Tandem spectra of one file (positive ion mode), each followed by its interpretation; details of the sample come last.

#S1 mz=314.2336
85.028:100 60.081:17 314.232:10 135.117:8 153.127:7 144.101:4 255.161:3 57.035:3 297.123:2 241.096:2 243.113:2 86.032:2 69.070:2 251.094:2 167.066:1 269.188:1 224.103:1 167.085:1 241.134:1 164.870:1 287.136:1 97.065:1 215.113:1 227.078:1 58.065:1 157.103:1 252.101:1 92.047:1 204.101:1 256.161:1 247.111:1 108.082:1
Composition C17H32NO4+; not identified further. Likely class: Fatty Acyls. (p = 1.00).
Peak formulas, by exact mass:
- 60.081 = C3H10N+
- 85.028 = C4H5O2+
- 135.117 = C10H15+
- 144.101 = C7H14NO2+
- 153.127 = C10H17O+
- 314.232 = C17H32NO4+ (precursor)

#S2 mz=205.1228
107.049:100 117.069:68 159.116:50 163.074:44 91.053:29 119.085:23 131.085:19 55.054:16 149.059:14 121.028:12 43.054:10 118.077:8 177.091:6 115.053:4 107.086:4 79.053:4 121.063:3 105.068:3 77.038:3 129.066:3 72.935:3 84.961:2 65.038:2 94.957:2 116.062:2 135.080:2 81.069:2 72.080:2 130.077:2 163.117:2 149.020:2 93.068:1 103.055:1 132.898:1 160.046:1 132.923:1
[M+H-H2O]+ of C13H18O3: 2-Hydroxyibuprofen, CC(C(=O)O)c1ccc(CC(C)(C)O)cc1. Likely class: Phenylpropanoic acids. (p = 0.92).
Chance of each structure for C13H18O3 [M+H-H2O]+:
- 2-Hydroxyibuprofen, CC(C(=O)O)c1ccc(CC(C)(C)O)cc1, p=92%
- something else, p=8%
Peak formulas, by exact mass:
- 43.054 = C3H7+
- 55.054 = C4H7+
- 91.053 = C7H7+ benzyl/tropylium
- 107.049 = C7H7O+ (loss of C6H10O)
- 107.086 = C8H11+ (loss of C5H6O2)
- 117.069 = C9H9+ (loss of C4H8O2)
- 119.085 = C9H11+ (loss of C4H6O2)
- 121.028 = C7H5O2+ (loss of C6H12)
- 131.085 = C10H11+ (loss of C3H6O2)
- 149.059 = C9H9O2+ (piece *c1ccc(C(C)C(=O)O)cc1)
- 159.116 = C12H15+ (loss of CH2O2)
- 177.091 = C11H13O2+ (loss of C2H4)

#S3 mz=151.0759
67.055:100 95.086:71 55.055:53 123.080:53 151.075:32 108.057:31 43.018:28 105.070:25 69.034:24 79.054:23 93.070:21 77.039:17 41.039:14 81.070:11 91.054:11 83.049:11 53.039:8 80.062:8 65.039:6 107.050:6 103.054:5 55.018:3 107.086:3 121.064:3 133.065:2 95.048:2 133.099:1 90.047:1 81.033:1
Composition C9H11O2+; not identified further. (p = 1.00).
Chance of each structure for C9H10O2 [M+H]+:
- CC1=CC(=O)C(C)=C(C)C1=O, p=9%
- CC=Cc1ccc(C)c(=O)o1 (in silico), p=3%
- something else, p=88%
Peak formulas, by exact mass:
- 41.039 = C3H5+
- 43.018 = C2H3O+
- 53.039 = C4H5+ (loss of C5H6O2)
- 55.055 = C4H7+ (loss of C5H4O2)
- 65.039 = C5H5+ (loss of C4H6O2)
- 67.055 = C5H7+ (loss of C4H4O2)
- 69.034 = C4H5O+ (loss of C5H6O)
- 77.039 = C6H5+ (loss of C3H6O2)
- 79.054 = C6H7+ (loss of C3H4O2)
- 81.070 = C6H9+ (loss of C3H2O2)
- 83.049 = C5H7O+ (loss of C4H4O)
- 91.054 = C7H7+ (loss of C2H4O2)
- 93.070 = C7H9+ (loss of C2H2O2)
- 95.086 = C7H11+ (loss of C2O2)
- 103.054 = C8H7+ (loss of CH4O2)
- 105.070 = C8H9+ (loss of CH2O2)
- 107.050 = C7H7O+ (loss of C2H4O)
- 108.057 = C7H8O+•
- 123.080 = C8H11O+ (loss of CO)
- 151.075 = C9H11O2+ (precursor)

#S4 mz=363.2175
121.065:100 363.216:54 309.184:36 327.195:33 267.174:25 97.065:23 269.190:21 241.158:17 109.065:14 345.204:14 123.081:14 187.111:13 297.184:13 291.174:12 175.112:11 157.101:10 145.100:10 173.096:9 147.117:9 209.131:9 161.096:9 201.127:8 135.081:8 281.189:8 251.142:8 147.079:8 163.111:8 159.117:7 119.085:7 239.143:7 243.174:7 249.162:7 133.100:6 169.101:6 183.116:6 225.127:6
[M+H]+ of Hydrocortisone (C21H30O5); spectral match. CC12CCC(=O)C=C1CCC1C2C(O)CC2(C)C1CCC2(O)C(=O)CO Isomers are not excluded. Class: Steroids and steroid derivatives.
Peak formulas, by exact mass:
- 97.065 = C6H9O+
- 109.065 = C7H9O+
- 119.085 = C9H11+
- 121.065 = C8H9O+
- 123.081 = C8H11O+
- 135.081 = C9H11O+
- 145.100 = C11H13+
- 147.079 = C10H11O+
- 147.117 = C11H15+
- 157.101 = C12H13+
- 159.117 = C12H15+
- 161.096 = C11H13O+
- 163.111 = C11H15O+
- 169.101 = C13H13+
- 173.096 = C12H13O+
- 175.112 = C12H15O+
- 183.116 = C14H15+
- 187.111 = C13H15O+
- 201.127 = C14H17O+
- 241.158 = C17H21O+
- 243.174 = C17H23O+
- 251.142 = C18H19O+
- 267.174 = C19H23O+ (loss of C2H8O4)
- 269.190 = C19H25O+ (loss of C2H6O4)
- 281.189 = C20H25O+ (loss of CH6O4)
- 291.174 = C21H23O+ (loss of H8O4)
- 297.184 = C20H25O2+ (loss of CH6O3)
- 309.184 = C21H25O2+ (loss of 3 H2O)
- 327.195 = C21H27O3+ (loss of 2 H2O)
- 363.216 = C21H31O5+ (precursor)

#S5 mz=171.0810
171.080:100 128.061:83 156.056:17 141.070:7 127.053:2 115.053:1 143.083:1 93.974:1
Composition C12H11O+; not identified further. (p = 1.00).
Peak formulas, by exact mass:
- 128.061 = C10H8+•
- 141.070 = C11H9+ (loss of CH2O)
- 156.056 = C11H8O+•
- 171.080 = C12H11O+ (precursor)

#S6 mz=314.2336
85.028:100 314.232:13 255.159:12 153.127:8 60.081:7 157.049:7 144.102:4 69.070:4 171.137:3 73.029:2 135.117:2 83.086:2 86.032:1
C17H32NO4, seen as [M]+: CAR 10:1. The chain is known only by its carbons and double bonds.
Peak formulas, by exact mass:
- 60.081 = C3H10N+
- 85.028 = C4H5O2+
- 135.117 = C10H15+
- 153.127 = C10H17O+
- 255.159 = C14H23O4+ (loss of C3H9N)
- 314.232 = C17H32NO4+ (precursor)

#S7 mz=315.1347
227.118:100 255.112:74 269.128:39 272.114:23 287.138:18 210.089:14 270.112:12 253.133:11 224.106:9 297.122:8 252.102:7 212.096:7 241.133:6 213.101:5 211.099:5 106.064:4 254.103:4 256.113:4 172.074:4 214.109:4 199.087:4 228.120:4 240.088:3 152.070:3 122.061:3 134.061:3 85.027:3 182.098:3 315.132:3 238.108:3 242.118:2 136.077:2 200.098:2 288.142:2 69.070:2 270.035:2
Likely formula C17H18N2O4 ([M+H]+, ion C17H19N2O4+). (p = 0.95).
Chance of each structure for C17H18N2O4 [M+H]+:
- C=CC1=C(C)C(=O)NC1=Cc1[nH]c(C=O)c(CCC(=O)O)c1C, p=18%
- C=CC1=C(C)C(=Cc2[nH]c(C=O)c(CCC(=O)O)c2C)NC1=O, p=9%
- something else, p=73%
Peak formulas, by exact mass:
- 213.101 = C13H13N2O+
- 224.106 = C15H14NO+ (loss of C2H5NO3)
- 227.118 = C14H15N2O+ (loss of C3H4O3)
- 241.133 = C15H17N2O+ (loss of C2H2O3)
- 252.102 = C16H14NO2+ (loss of CH5NO2)
- 253.133 = C16H17N2O+ (loss of CH2O3)
- 255.112 = C15H15N2O2+ (loss of C2H4O2)
- 269.128 = C16H17N2O2+ (loss of CH2O2)
- 270.112 = C16H16NO3+ (loss of CH3NO)
- 272.114 = C15H16N2O3+•
- 287.138 = C16H19N2O3+ (loss of CO)
- 297.122 = C17H17N2O3+ (loss of H2O)
- 315.132 = C17H19N2O4+ (precursor)

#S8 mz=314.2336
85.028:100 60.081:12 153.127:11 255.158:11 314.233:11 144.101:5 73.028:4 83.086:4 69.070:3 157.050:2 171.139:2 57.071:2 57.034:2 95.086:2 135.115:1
[M+H]+ of CAR 10:1, C17H31NO4 (rule-based lipid annotation).
Peak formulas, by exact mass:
- 60.081 = C3H10N+
- 85.028 = C4H5O2+
- 144.101 = C7H14NO2+
- 153.127 = C10H17O+
- 255.158 = C14H23O4+ (loss of C3H9N)
- 314.233 = C17H32NO4+ (precursor)

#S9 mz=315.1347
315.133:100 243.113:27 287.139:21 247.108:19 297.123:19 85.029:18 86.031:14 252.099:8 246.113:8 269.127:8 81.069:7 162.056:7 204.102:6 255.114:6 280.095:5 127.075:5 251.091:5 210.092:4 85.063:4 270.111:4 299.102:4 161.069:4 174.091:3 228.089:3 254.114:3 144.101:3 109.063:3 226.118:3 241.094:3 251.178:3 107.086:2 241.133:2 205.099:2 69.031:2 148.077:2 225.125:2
Likely formula C17H18N2O4 ([M+H]+, ion C17H19N2O4+). (p = 0.82).
Chance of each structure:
- COc1ccc2[nH]c3c(c2c1)CCNC3(CCCC(=O)O)C(=O)O as [M+H-H2O]+, p=7%
- C=CC1=C(C)C(=O)NC1=Cc1[nH]c(C=O)c(CCC(=O)O)c1C as [M+H]+, p=4%
- something else, p=89%
Peak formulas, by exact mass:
- 81.069 = C6H9+
- 85.029 = C4H5O2+
- 107.086 = C8H11+
- 127.075 = C7H11O2+
- 144.101 = C7H14NO2+
- 162.056 = C9H8NO2+
- 174.091 = C11H12NO+
- 204.102 = C12H14NO2+
- 210.092 = C14H12NO+
- 228.089 = C13H12N2O2+•
- 241.133 = C15H17N2O+ (loss of C2H2O3)
- 243.113 = C14H15N2O2+ (loss of C3H4O2)
- 247.108 = C13H15N2O3+ (loss of C4H4O)
- 270.111 = C16H16NO3+ (loss of CH3NO)
- 287.139 = C16H19N2O3+ (loss of CO)
- 297.123 = C17H17N2O3+ (loss of H2O)
- 299.102 = C16H15N2O4+ (loss of CH4)
- 315.133 = C17H19N2O4+ (precursor)

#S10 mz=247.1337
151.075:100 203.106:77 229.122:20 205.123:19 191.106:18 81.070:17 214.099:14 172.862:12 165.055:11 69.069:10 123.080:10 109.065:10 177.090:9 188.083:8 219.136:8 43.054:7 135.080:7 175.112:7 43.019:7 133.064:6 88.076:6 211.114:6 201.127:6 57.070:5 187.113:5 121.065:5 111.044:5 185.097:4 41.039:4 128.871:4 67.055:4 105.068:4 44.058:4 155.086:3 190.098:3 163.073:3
Composition C15H19O3+; not identified further. Likely class: Benzopyrans. (p = 1.00).
Peak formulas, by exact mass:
- 43.054 = C3H7+
- 57.070 = C4H9+
- 69.069 = C5H9+
- 81.070 = C6H9+
- 109.065 = C7H9O+
- 111.044 = C6H7O2+
- 121.065 = C8H9O+
- 123.080 = C8H11O+
- 133.064 = C9H9O+
- 135.080 = C9H11O+
- 151.075 = C9H11O2+ (loss of C6H8O)
- 165.055 = C9H9O3+ (loss of C6H10)
- 175.112 = C12H15O+ (loss of C3H4O2)
- 177.090 = C11H13O2+ (loss of C4H6O)
- 185.097 = C13H13O+ (loss of C2H6O2)
- 191.106 = C12H15O2+ (loss of C3H4O)
- 201.127 = C14H17O+ (loss of CH2O2)
- 203.106 = C13H15O2+ (loss of C2H4O)
- 214.099 = C14H14O2+•
- 229.122 = C15H17O2+ (loss of H2O)

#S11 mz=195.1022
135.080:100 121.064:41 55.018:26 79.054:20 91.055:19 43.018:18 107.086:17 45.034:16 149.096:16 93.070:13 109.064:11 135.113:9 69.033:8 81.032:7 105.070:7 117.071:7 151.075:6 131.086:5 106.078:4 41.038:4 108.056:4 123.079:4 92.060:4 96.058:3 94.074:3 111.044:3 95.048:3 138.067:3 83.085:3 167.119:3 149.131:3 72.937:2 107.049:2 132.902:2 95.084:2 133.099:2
Composition C11H15O3+; not identified further. (p = 1.00).
Peak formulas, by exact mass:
- 41.038 = C3H5+
- 43.018 = C2H3O+
- 45.034 = C2H5O+
- 55.018 = C3H3O+
- 69.033 = C4H5O+
- 79.054 = C6H7+
- 91.055 = C7H7+
- 93.070 = C7H9+
- 105.070 = C8H9+ (loss of C3H6O3)
- 107.086 = C8H11+ (loss of C3H4O3)
- 109.064 = C7H9O+ (loss of C4H6O2)
- 117.071 = C9H9+ (loss of C2H6O3)
- 121.064 = C8H9O+ (loss of C3H6O2)
- 131.086 = C10H11+ (loss of CH2O2 + H2O)
- 135.080 = C9H11O+ (loss of C2H4O2)
- 149.096 = C10H13O+ (loss of CH2O2)
- 151.075 = C9H11O2+ (loss of C2H4O)

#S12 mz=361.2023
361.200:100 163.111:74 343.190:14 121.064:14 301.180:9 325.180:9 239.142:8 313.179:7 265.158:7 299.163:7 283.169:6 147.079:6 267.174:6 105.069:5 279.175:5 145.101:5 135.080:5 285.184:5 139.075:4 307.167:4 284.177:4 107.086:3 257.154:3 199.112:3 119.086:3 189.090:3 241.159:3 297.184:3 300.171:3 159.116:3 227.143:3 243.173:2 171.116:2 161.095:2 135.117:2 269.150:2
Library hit: Cortisone; C21H28O5; [M+H]+; CC12CCC(=O)C=C1CCC1C2C(=O)CC2(C)C1CCC2(O)C(=O)CO. Compound class: Lipids and lipid-like molecules / Steroids and steroid derivatives.
Peak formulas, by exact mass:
- 105.069 = C8H9+
- 107.086 = C8H11+
- 119.086 = C9H11+
- 121.064 = C8H9O+
- 135.080 = C9H11O+
- 135.117 = C10H15+
- 139.075 = C8H11O2+
- 145.101 = C11H13+
- 163.111 = C11H15O+
- 171.116 = C13H15+
- 189.090 = C12H13O2+
- 199.112 = C14H15O+
- 239.142 = C17H19O+
- 241.159 = C17H21O+
- 257.154 = C17H21O2+
- 265.158 = C19H21O+ (loss of C2H8O4)
- 267.174 = C19H23O+ (loss of C2H6O4)
- 279.175 = C20H23O+ (loss of CH6O4)
- 283.169 = C19H23O2+ (loss of C2H6O3)
- 297.184 = C20H25O2+ (loss of CH2O2 + H2O)
- 299.163 = C19H23O3+ (loss of C2H6O2)
- 301.180 = C19H25O3+ (piece *C1(O)CCC2C3CCC4=CC(=O)CCC4(C)C3C(=O)CC21C)
- 313.179 = C20H25O3+ (loss of CH4O2)
- 325.180 = C21H25O3+ (loss of 2 H2O)
- 343.190 = C21H27O4+ (loss of H2O)
- 361.200 = C21H29O5+ (precursor)

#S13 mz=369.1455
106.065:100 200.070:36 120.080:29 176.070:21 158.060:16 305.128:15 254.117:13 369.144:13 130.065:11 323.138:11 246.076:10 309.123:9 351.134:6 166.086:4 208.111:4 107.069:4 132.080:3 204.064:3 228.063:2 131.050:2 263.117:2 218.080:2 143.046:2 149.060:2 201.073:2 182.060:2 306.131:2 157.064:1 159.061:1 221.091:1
Likely formula C20H20N2O5 ([M+H]+, ion C20H21N2O5+). Likely class: Carboxylic acids and derivatives. (p = 0.99).
Chance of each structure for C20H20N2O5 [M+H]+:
- O=C(O)CC(N=Cc1ccccc1)C(=O)NC(Cc1ccccc1)C(=O)O (in silico), p=13%
- O=C(O)CC1NC(c2ccccc2)N(C(Cc2ccccc2)C(=O)O)C1=O (in silico), p=5%
- something else, p=82%
Peak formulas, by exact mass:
- 106.065 = C7H8N+
- 120.080 = C8H10N+
- 130.065 = C9H8N+
- 158.060 = C10H8NO+
- 166.086 = C9H12NO2+
- 176.070 = C10H10NO2+
- 200.070 = C12H10NO2+
- 208.111 = C15H14N+
- 246.076 = C13H12NO4+
- 254.117 = C16H16NO2+
- 305.128 = C19H17N2O2+ (loss of CH2O2 + H2O)
- 309.123 = C18H17N2O3+ (loss of C2H4O2)
- 323.138 = C19H19N2O3+ (loss of CH2O2)
- 351.134 = C20H19N2O4+ (loss of H2O)
- 369.144 = C20H21N2O5+ (precursor)

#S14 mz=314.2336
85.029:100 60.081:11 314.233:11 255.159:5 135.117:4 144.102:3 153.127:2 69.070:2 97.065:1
[M]+ of CAR 10:1, C17H32NO4; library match, given at the level the spectrum supports. The chain is known only by its carbons and double bonds. Belongs to acylcarnitine.
Peak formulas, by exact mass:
- 60.081 = C3H10N+
- 85.029 = C4H5O2+
- 135.117 = C10H15+
- 153.127 = C10H17O+
- 255.159 = C14H23O4+ (loss of C3H9N)
- 314.233 = C17H32NO4+ (precursor)

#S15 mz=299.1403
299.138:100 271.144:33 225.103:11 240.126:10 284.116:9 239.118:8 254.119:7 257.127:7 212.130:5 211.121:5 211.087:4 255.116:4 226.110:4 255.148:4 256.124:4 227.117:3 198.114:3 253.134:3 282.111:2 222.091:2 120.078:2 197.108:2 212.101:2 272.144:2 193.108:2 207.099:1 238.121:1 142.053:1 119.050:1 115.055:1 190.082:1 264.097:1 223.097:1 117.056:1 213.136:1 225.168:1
Best formula C17H18N2O3 as [M+H]+; not identified further.
Peak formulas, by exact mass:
- 211.087 = C13H11N2O+ (loss of C4H8O2)
- 212.130 = C14H16N2+•
- 222.091 = C15H12NO+ (loss of C2H7NO2)
- 225.103 = C14H13N2O+ (loss of C3H6O2)
- 226.110 = C14H14N2O+•
- 239.118 = C15H15N2O+ (loss of C2H4O2)
- 240.126 = C15H16N2O+•
- 253.134 = C16H17N2O+ (loss of CH2O2)
- 257.127 = C15H17N2O2+ (loss of C2H2O)
- 271.144 = C16H19N2O2+ (loss of CO)
- 282.111 = C17H16NO3+ (loss of NH3)
- 284.116 = C16H16N2O3+•
- 299.138 = C17H19N2O3+ (precursor)

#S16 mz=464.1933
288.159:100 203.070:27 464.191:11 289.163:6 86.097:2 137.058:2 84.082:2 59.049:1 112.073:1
Likely formula C23H29NO9 ([M+H]+, ion C23H30NO9+). Likely class: Organooxygen compounds. (p = 0.98).
Chance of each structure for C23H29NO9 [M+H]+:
- COc1cc(C=CC=CC(=O)N2CCCCC2)ccc1OC1OC(C(=O)O)C(O)C(O)C1O (in silico), p=21%
- COc1ccc(C=CC=CC(=O)N2CCCCC2)cc1OC1OC(C(=O)O)C(O)C(O)C1O (in silico), p=3%
- something else, p=76%
Peak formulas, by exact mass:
- 203.070 = C12H11O3+
- 288.159 = C17H22NO3+
- 464.191 = C23H30NO9+ (precursor)

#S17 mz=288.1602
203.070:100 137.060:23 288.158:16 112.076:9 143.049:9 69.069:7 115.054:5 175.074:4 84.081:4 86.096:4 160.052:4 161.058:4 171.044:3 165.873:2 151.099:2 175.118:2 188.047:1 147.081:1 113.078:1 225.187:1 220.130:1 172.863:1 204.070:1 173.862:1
Composition C17H22NO3+; not identified further. Likely class: Phenols. (p = 1.00).
Peak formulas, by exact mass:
- 69.069 = C5H9+
- 84.081 = C5H10N+
- 86.096 = C5H12N+
- 112.076 = C6H10NO+
- 115.054 = C9H7+
- 137.060 = C8H9O2+
- 143.049 = C10H7O+
- 175.074 = C11H11O2+
- 203.070 = C12H11O3+ (loss of C5H11N)
- 288.158 = C17H22NO3+ (precursor)

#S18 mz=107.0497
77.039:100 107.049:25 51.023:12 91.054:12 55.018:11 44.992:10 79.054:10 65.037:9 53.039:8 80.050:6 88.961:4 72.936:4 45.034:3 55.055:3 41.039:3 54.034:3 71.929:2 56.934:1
Composition C7H7O+; not identified further. (p = 1.00).
Peak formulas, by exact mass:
- 51.023 = C4H3+ (loss of C3H4O)
- 53.039 = C4H5+ (loss of C3H2O)
- 55.018 = C3H3O+ (loss of C4H4)
- 77.039 = C6H5+ (loss of CH2O)
- 79.054 = C6H7+ (loss of CO)
- 107.049 = C7H7O+ (precursor)

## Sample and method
Organism or sample type: Homo sapiens
Instrument: 6545 Q-TOF LC/MS
Dose: 50 uL injection
Data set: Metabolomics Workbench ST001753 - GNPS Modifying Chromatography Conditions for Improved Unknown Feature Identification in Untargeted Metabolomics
